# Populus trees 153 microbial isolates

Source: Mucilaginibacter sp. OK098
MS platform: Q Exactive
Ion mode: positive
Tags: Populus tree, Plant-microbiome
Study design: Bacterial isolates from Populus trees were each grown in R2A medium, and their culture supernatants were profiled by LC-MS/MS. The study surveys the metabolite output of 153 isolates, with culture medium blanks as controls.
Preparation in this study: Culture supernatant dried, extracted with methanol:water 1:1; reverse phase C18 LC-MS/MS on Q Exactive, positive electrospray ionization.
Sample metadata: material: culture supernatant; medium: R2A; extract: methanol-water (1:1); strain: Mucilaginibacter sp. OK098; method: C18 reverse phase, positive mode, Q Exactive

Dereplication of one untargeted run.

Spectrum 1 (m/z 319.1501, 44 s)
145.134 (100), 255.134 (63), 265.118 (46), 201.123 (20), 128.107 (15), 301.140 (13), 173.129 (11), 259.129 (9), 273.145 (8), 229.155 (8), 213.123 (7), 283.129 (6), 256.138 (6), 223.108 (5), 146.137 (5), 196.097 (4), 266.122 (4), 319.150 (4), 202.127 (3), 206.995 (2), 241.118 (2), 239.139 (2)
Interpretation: Ion C13H23N2O7+, likely [M+H]+ of C13H22N2O7; structure open. Confidence 0.99.
Peaks:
128.107 C7H14NO+
145.134 C7H17N2O+
173.129 C8H17N2O2+
196.097 C10H14NO3+
201.123 C9H17N2O3+
213.123 C10H17N2O3+
223.108 C11H15N2O3+ (loss of C2H8O4)
229.155 C11H21N2O3+ (loss of C2H2O4)
255.134 C12H19N2O4+ (loss of CH2O2 + H2O)
259.129 C11H19N2O5+ (loss of C2H4O2)
265.118 C13H17N2O4+ (loss of 3 H2O)
273.145 C12H21N2O5+ (loss of CH2O2)
283.129 C13H19N2O5+ (loss of 2 H2O)
301.140 C13H21N2O6+ (loss of H2O)
319.150 C13H23N2O7+ (precursor)

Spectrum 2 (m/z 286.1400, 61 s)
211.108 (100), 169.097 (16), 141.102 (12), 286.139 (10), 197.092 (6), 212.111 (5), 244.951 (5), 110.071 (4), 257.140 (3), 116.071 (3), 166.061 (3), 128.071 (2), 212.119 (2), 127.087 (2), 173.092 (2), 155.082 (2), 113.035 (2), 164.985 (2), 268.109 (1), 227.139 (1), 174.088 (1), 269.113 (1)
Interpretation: Ion C12H20N3O5+, likely [M+H]+ of C12H19N3O5; structure open. Confidence 0.95.
Peaks:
110.071 C5H8N3+
141.102 C7H13N2O+
169.097 C8H13N2O2+
197.092 C9H13N2O3+ (loss of C3H7NO2)
211.108 C10H15N2O3+ (loss of C2H5NO2)
286.139 C12H20N3O5+ (precursor)
Chance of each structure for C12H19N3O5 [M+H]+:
0.20 CC(C)CC1NC(=O)C(CC(=O)NCC(=O)O)NC1=O (in silico)
0.80 not listed

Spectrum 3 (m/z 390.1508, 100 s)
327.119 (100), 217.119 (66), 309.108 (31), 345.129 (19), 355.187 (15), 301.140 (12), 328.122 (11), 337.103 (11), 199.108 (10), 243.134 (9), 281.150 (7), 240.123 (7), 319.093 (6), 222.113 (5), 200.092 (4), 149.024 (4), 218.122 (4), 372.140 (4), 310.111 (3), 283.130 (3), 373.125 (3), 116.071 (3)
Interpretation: Ion C15H24N3O9+, likely [M+H]+ of C15H23N3O9; structure open. Confidence 0.85.
Peaks:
199.108 C9H15N2O3+
200.092 C9H14NO4+
217.119 C9H17N2O4+
222.113 C12H16NO3+
240.123 C12H18NO4+
243.134 C11H19N2O4+
281.150 C14H21N2O4+
301.140 C13H21N2O6+ (loss of C2H3NO3)
309.108 C14H17N2O6+ (loss of CH7NO3)
319.093 C15H15N2O6+ (loss of H9NO3)
327.119 C14H19N2O7+ (loss of CH5NO2)
337.103 C15H17N2O7+ (loss of 2 H2O + NH3)
345.129 C14H21N2O8+ (loss of CH3NO)

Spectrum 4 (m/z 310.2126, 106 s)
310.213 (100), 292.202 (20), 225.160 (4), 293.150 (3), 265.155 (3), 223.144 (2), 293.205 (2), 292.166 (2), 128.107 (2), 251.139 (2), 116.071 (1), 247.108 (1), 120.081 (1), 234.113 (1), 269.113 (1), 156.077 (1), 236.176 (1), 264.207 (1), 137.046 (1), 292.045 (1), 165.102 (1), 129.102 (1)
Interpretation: Composition C16H28N3O3+; not identified further. Confidence 0.95.
Peaks:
116.071 C5H10NO2+
120.081 C8H10N+
128.107 C7H14NO+
156.077 C6H10N3O2+
223.144 C12H19N2O2+ (loss of C4H9NO)
225.160 C12H21N2O2+ (loss of C4H7NO)
236.176 C13H22N3O+ (loss of C3H6O2)
251.139 C13H19N2O3+ (loss of C3H9N)
264.207 C15H26N3O+ (loss of CH2O2)
265.155 C14H21N2O3+ (loss of C2H7N)
292.202 C16H26N3O2+ (loss of H2O)
310.213 C16H28N3O3+ (precursor)

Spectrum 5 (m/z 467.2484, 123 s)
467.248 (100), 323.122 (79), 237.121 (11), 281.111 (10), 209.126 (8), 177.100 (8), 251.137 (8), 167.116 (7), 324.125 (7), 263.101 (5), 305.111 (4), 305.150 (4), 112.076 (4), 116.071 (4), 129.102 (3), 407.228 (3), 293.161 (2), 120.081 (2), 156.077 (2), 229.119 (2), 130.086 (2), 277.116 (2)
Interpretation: Ion C20H36N4NaO7+, likely [M+Na]+ of C20H36N4O7; structure open. Another ion of the same compound would help confirm this. Confidence 0.91.
Peaks:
112.076 C6H10NO+
116.071 C5H10NO2+
167.116 C7H16N2NaO+
177.100 C8H14N2NaO+
209.126 C9H18N2NaO2+
237.121 C10H18N2NaO3+
251.137 C11H20N2NaO3+
263.101 C11H16N2NaO4+
281.111 C11H18N2NaO5+
305.111 C13H18N2NaO5+
323.122 C13H20N2NaO6+
467.248 C20H36N4NaO7+ (precursor)

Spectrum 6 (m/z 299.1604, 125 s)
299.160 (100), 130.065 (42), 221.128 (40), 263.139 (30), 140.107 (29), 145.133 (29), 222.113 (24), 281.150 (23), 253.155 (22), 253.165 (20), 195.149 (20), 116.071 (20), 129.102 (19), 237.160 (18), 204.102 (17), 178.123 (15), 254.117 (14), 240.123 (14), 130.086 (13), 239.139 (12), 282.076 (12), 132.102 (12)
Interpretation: Composition C14H23N2O5+; not identified further. Confidence 1.00.
Peaks:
116.071 C5H10NO2+
129.102 C6H13N2O+
130.065 C9H8N+
130.086 C6H12NO2+
132.102 C6H14NO2+
140.107 C8H14NO+
145.133 C7H17N2O+
178.123 C11H16NO+
195.149 C11H19N2O+
204.102 C12H14NO2+ (loss of C2H9NO3)
221.128 C12H17N2O2+ (loss of C2H6O3)
222.113 C12H16NO3+ (loss of C2H7NO2)
237.160 C13H21N2O2+ (loss of CH2O3)
239.139 C12H19N2O3+ (loss of C2H4O2)
240.123 C12H18NO4+ (loss of C2H5NO)
253.155 C13H21N2O3+ (loss of CH2O2)
263.139 C14H19N2O3+ (loss of 2 H2O)
281.150 C14H21N2O4+ (loss of H2O)
299.160 C14H23N2O5+ (precursor)

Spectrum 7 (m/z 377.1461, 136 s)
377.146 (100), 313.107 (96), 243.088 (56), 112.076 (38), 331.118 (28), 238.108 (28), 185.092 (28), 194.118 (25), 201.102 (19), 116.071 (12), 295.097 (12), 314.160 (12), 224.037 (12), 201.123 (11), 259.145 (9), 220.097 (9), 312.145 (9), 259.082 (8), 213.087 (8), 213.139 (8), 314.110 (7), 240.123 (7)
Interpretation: [M+H]+ of C17H20N4O6: Riboflavin, Cc1cc2nc3c(=O)[nH]c(=O)nc-3n(CC(O)C(O)C(O)CO)c2cc1C, or an isomer much like it. Confidence 0.97.
Peaks:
112.076 C6H10NO+
116.071 C5H10NO2+
185.092 C8H13N2O3+
194.118 C11H16NO2+
201.102 C12H13N2O+
201.123 C9H17N2O3+
213.087 C9H13N2O4+
213.139 C14H17N2+
220.097 C12H14NO3+
238.108 C12H16NO4+
240.123 C12H18NO4+
243.088 C12H11N4O2+
259.145 C15H19N2O2+
295.097 C16H13N3O3+•
313.107 C16H15N3O4+•
331.118 C16H17N3O5+•
377.146 C17H21N4O6+ (precursor)

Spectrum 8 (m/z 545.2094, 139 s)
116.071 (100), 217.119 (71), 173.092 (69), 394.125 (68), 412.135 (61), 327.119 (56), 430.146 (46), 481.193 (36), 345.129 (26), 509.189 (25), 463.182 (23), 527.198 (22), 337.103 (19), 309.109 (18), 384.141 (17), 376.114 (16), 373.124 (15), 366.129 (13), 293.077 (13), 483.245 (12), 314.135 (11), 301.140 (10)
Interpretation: Ion C22H33N4O12+, likely [M+H]+ of C22H32N4O12; structure open. Confidence 0.99.
Peaks:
116.071 C5H10NO2+
173.092 C7H13N2O3+
217.119 C9H17N2O4+
293.077 C13H13N2O6+
301.140 C13H21N2O6+
309.109 C14H17N2O6+
314.135 C13H20N3O6+
327.119 C14H19N2O7+
337.103 C15H17N2O7+
345.129 C14H21N2O8+
366.129 C16H20N3O7+
373.124 C15H21N2O9+
376.114 C19H20O8+•
384.141 C16H22N3O8+
394.125 C17H20N3O8+
412.135 C17H22N3O9+
430.146 C17H24N3O10+
481.193 C21H29N4O9+ (loss of CH2O2 + H2O)
509.189 C22H29N4O10+ (loss of 2 H2O)
527.198 C22H31N4O11+ (loss of H2O)

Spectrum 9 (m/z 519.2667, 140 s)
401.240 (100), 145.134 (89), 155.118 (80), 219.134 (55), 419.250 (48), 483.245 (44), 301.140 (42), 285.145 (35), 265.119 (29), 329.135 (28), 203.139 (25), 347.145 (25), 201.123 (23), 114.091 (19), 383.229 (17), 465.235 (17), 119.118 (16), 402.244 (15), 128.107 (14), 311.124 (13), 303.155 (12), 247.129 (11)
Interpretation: Ion C22H39N4O10+, likely [M+H]+ of C22H38N4O10; structure open. Class: Fatty Acyls. Confidence 0.98.
Peaks:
114.091 C6H12NO+
119.118 C5H15N2O+
128.107 C7H14NO+
145.134 C7H17N2O+
155.118 C8H15N2O+
201.123 C9H17N2O3+
203.139 C9H19N2O3+
219.134 C9H19N2O4+
247.129 C10H19N2O5+
265.119 C13H17N2O4+
285.145 C13H21N2O5+
301.140 C13H21N2O6+
303.155 C13H23N2O6+
311.124 C14H19N2O6+
329.135 C14H21N2O7+
347.145 C14H23N2O8+
419.250 C18H35N4O7+
465.235 C22H33N4O7+ (loss of 3 H2O)
483.245 C22H35N4O8+ (loss of 2 H2O)

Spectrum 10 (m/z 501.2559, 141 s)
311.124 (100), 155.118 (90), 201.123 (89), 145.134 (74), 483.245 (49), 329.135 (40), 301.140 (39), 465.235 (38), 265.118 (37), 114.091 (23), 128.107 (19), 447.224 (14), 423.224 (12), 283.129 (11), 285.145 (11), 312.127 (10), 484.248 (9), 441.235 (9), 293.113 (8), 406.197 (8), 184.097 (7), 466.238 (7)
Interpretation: Ion C22H37N4O9+, likely [M+H]+ of C22H36N4O9; structure open. Confidence 0.95.
Peaks:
114.091 C6H12NO+
128.107 C7H14NO+
145.134 C7H17N2O+
155.118 C8H15N2O+
184.097 C9H14NO3+
201.123 C9H17N2O3+
265.118 C13H17N2O4+
283.129 C13H19N2O5+
285.145 C13H21N2O5+
293.113 C14H17N2O5+
301.140 C13H21N2O6+
311.124 C14H19N2O6+
329.135 C14H21N2O7+
406.197 C20H28N3O6+ (loss of C2H9NO3)
423.224 C20H31N4O6+ (loss of C2H6O3)
441.235 C20H33N4O7+ (loss of C2H4O2)
447.224 C22H31N4O6+ (loss of 3 H2O)
465.235 C22H33N4O7+ (loss of 2 H2O)
483.245 C22H35N4O8+ (loss of H2O)

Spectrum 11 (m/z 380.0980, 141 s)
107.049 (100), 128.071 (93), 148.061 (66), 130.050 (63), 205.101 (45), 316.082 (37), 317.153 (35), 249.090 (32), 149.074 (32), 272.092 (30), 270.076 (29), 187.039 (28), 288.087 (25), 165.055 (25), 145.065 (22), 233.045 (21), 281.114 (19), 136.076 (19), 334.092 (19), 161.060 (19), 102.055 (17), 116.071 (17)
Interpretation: Composition C17H18NO9+; not identified further. Confidence 0.97.
Peaks:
102.055 C4H8NO2+
107.049 C7H7O+
116.071 C5H10NO2+
128.071 C6H10NO2+
130.050 C5H8NO3+
136.076 C8H10NO+
145.065 C10H9O+
148.061 C5H10NO4+
161.060 C10H9O2+
165.055 C9H9O3+
187.039 C11H7O3+
205.101 C16H13+
233.045 C12H9O5+
270.076 C15H12NO4+
272.092 C15H14NO4+
288.087 C15H14NO5+ (loss of C2H4O4)
316.082 C16H14NO6+ (loss of CH2O2 + H2O)
334.092 C16H16NO7+ (loss of CH2O2)

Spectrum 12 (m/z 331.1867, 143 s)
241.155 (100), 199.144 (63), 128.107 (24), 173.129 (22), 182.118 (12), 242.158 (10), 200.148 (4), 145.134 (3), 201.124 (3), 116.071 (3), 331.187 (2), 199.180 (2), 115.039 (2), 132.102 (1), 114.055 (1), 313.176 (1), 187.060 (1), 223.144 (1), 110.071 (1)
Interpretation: Ion C15H27N2O6+, likely [M+H]+ of C15H26N2O6; structure open. Confidence 0.74.
Peaks:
128.107 C7H14NO+
173.129 C8H17N2O2+
182.118 C10H16NO2+
199.144 C10H19N2O2+
241.155 C12H21N2O3+ (loss of C3H6O3)
331.187 C15H27N2O6+ (precursor)

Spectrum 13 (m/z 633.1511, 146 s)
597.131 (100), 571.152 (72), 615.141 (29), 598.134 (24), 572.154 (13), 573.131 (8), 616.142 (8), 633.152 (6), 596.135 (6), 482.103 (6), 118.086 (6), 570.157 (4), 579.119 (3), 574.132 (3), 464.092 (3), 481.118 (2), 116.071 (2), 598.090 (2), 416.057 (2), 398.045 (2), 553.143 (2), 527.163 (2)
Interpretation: Ion C24H30FN4O13S+; neutral C24H29FN4O13S, RDBE 12; structure open.
Peaks:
118.086 C5H12NO2+
571.152 C23H28FN4O10S+ (loss of CH2O3)
573.131 C22H26FN4O11S+ (loss of C2H4O2)
597.131 C24H26FN4O11S+ (loss of 2 H2O)
615.141 C24H28FN4O12S+ (loss of H2O)
633.152 C24H30FN4O13S+ (precursor)

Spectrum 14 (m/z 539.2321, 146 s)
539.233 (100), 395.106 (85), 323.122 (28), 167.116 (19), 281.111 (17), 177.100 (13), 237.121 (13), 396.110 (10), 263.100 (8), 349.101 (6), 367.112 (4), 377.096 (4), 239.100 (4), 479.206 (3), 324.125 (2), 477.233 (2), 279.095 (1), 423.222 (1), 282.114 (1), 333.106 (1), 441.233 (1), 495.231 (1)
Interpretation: Ion C22H36N4NaO10+, likely [M+Na]+ of C22H36N4O10; structure open. Confidence 0.95.
Peaks:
167.116 C7H16N2NaO+
177.100 C8H14N2NaO+
237.121 C10H18N2NaO3+
239.100 C9H16N2NaO4+
263.100 C11H16N2NaO4+
281.111 C11H18N2NaO5+
323.122 C13H20N2NaO6+
349.101 C14H18N2NaO7+
367.112 C14H20N2NaO8+
377.096 C15H18N2NaO8+
395.106 C15H20N2NaO9+
539.233 C22H36N4NaO10+ (precursor)
Chance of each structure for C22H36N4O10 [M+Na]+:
0.12 CC(=O)NCCCCCNC(=O)C(O)(CC(=O)O)CC(=O)NCCCCCN(O)C(=O)C=CC(=O)O (in silico)
0.88 not listed

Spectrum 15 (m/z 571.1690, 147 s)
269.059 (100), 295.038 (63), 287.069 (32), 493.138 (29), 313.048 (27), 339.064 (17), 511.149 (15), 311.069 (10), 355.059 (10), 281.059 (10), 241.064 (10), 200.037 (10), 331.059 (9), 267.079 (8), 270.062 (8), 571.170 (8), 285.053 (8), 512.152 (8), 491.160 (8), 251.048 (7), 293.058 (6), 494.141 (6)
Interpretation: Ion C24H24FN8O8+; neutral C24H23FN8O8, RDBE 17; structure open.
Peaks:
493.138 C22H18FN8O5+ (loss of C2H6O3)
511.149 C22H20FN8O6+ (loss of C2H4O2)
512.152 C22H22N7O8+ (loss of C2H2FN)
571.170 C24H24FN8O8+ (precursor)

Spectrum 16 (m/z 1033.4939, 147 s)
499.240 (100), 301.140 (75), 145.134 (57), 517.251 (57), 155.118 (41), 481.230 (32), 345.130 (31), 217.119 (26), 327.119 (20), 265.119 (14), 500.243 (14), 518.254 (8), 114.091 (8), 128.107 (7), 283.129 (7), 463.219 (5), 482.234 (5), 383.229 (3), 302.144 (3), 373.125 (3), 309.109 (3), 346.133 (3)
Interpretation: Composition C44H73N8O20+; not identified further. Confidence 0.98.
Peaks:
114.091 C6H12NO+
128.107 C7H14NO+
145.134 C7H17N2O+
155.118 C8H15N2O+
217.119 C9H17N2O4+
265.119 C13H17N2O4+
283.129 C13H19N2O5+
301.140 C13H21N2O6+

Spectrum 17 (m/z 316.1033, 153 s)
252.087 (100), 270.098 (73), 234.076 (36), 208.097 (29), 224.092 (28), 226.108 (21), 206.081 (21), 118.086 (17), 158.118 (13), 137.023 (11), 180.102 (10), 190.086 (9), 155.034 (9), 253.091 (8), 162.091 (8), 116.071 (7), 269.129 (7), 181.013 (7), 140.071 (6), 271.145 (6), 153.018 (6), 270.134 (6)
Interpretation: Ion C13H18NO8+, likely [M+H]+ of C13H17NO8; structure open. Confidence 0.99.
Peaks:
116.071 C5H10NO2+
118.086 C5H12NO2+
137.023 C7H5O3+
140.071 C7H10NO2+
153.018 C7H5O4+
155.034 C7H7O4+
162.091 C10H12NO+
180.102 C10H14NO2+
181.013 C8H5O5+
190.086 C11H12NO2+
206.081 C11H12NO3+
208.097 C11H14NO3+
224.092 C11H14NO4+ (loss of C2H4O4)
226.108 C11H16NO4+ (loss of C2H2O4)
234.076 C12H12NO4+ (loss of CH6O4)
252.087 C12H14NO5+ (loss of CH2O2 + H2O)
270.098 C12H16NO6+ (loss of CH2O2)

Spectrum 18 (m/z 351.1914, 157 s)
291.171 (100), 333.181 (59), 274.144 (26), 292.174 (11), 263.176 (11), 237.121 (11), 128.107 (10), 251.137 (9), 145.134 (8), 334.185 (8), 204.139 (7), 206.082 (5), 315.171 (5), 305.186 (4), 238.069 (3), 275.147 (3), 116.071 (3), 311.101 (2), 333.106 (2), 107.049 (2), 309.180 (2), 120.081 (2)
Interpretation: Ion C18H27N2O5+, likely [M+H]+ of C18H26N2O5; structure open. Confidence 0.82.
Peaks:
128.107 C7H14NO+
145.134 C7H17N2O+
204.139 C13H18NO+
206.082 C11H12NO3+
263.176 C15H23N2O2+ (loss of C3H4O3)
274.144 C16H20NO3+ (loss of C2H7NO2)
291.171 C16H23N2O3+ (loss of C2H4O2)
305.186 C17H25N2O3+ (loss of CH2O2)
315.171 C18H23N2O3+ (loss of 2 H2O)
333.181 C18H25N2O4+ (loss of H2O)

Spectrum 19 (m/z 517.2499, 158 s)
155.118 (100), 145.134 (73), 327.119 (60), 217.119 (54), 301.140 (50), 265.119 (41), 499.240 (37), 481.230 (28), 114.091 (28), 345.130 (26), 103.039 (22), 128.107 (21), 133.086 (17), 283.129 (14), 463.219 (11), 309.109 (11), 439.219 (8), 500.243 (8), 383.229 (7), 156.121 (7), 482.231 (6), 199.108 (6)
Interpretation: Ion C22H37N4O10+, likely [M+H]+ of C22H36N4O10; structure open. Confidence 0.90.
Peaks:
103.039 C4H7O3+
114.091 C6H12NO+
128.107 C7H14NO+
133.086 C6H13O3+
145.134 C7H17N2O+
155.118 C8H15N2O+
199.108 C9H15N2O3+
217.119 C9H17N2O4+
265.119 C13H17N2O4+
283.129 C13H19N2O5+
301.140 C13H21N2O6+
309.109 C14H17N2O6+
327.119 C14H19N2O7+
345.130 C14H21N2O8+
439.219 C20H31N4O7+ (loss of C2H6O3)
463.219 C22H31N4O7+ (loss of 3 H2O)
481.230 C22H33N4O8+ (loss of 2 H2O)
499.240 C22H35N4O9+ (loss of H2O)
Chance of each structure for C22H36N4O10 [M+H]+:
0.14 CC(=O)NCCCCCNC(=O)C(O)(CC(=O)O)CC(=O)NCCCCCN(O)C(=O)C=CC(=O)O (in silico)
0.86 not listed

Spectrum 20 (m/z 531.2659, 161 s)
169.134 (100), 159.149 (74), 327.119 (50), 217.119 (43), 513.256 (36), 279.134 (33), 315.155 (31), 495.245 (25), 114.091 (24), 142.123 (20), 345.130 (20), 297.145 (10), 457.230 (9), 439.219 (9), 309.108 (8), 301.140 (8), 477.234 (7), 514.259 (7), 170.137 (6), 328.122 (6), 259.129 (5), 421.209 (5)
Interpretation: Ion C23H39N4O10+, likely [M+H]+ of C23H38N4O10; structure open. Confidence 0.96.
Peaks:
114.091 C6H12NO+
142.123 C8H16NO+
159.149 C8H19N2O+
169.134 C9H17N2O+
217.119 C9H17N2O4+
259.129 C11H19N2O5+
279.134 C14H19N2O4+
297.145 C14H21N2O5+
301.140 C13H21N2O6+
309.108 C14H17N2O6+
315.155 C14H23N2O6+
327.119 C14H19N2O7+
345.130 C14H21N2O8+
439.219 C20H31N4O7+ (loss of C3H8O3)
457.230 C20H33N4O8+ (loss of C3H6O2)
477.234 C23H33N4O7+ (loss of 3 H2O)
495.245 C23H35N4O8+ (loss of 2 H2O)
513.256 C23H37N4O9+ (loss of H2O)

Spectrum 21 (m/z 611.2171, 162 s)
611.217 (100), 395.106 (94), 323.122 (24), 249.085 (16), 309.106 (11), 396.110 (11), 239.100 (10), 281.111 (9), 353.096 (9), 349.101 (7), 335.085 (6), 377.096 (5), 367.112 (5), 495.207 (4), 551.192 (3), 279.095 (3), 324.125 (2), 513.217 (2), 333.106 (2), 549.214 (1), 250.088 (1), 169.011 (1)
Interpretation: Ion C24H36N4NaO13+, likely [M+Na]+ of C24H36N4O13; structure open. Confidence 0.95.
Peaks:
239.100 C9H16N2NaO4+
249.085 C10H14N2NaO4+
281.111 C11H18N2NaO5+
309.106 C12H18N2NaO6+
323.122 C13H20N2NaO6+
335.085 C13H16N2NaO7+
349.101 C14H18N2NaO7+
353.096 C13H18N2NaO8+
367.112 C14H20N2NaO8+
377.096 C15H18N2NaO8+
395.106 C15H20N2NaO9+
611.217 C24H36N4NaO13+ (precursor)

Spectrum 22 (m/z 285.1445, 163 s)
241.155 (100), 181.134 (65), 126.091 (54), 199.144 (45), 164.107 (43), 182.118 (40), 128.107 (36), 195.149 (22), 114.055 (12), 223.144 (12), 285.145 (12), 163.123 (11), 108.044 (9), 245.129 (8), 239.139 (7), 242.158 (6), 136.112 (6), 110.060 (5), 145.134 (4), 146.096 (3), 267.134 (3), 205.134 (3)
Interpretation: Composition C13H21N2O5+; not identified further. Confidence 0.93.
Peaks:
108.044 C6H6NO+
110.060 C6H8NO+
114.055 C5H8NO2+
126.091 C7H12NO+
128.107 C7H14NO+
136.112 C9H14N+
163.123 C10H15N2+
164.107 C10H14NO+
181.134 C10H17N2O+
182.118 C10H16NO2+
195.149 C11H19N2O+ (loss of C2H2O4)
199.144 C10H19N2O2+ (loss of C3H2O3)
223.144 C12H19N2O2+ (loss of CH2O3)
239.139 C12H19N2O3+ (loss of CH2O2)
241.155 C12H21N2O3+ (loss of CO2)
285.145 C13H21N2O5+ (precursor)

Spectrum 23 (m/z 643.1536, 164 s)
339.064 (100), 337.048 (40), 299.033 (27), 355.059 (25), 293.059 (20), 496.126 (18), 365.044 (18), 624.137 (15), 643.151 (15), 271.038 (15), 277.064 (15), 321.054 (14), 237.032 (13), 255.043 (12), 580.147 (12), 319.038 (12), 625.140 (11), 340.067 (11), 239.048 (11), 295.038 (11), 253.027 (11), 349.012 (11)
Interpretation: Unassigned.

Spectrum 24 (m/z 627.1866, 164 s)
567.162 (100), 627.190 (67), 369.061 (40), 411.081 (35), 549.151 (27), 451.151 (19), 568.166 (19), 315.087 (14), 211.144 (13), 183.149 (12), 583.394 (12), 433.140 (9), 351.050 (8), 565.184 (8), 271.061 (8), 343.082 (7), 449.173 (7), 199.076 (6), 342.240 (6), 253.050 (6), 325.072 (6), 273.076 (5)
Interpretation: Unknown.

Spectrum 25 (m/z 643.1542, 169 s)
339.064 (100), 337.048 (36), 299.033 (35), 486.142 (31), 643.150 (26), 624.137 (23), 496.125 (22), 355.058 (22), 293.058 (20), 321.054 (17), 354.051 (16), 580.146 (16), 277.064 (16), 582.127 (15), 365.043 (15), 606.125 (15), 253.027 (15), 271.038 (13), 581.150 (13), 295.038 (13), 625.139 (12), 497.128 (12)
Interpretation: Not annotated.
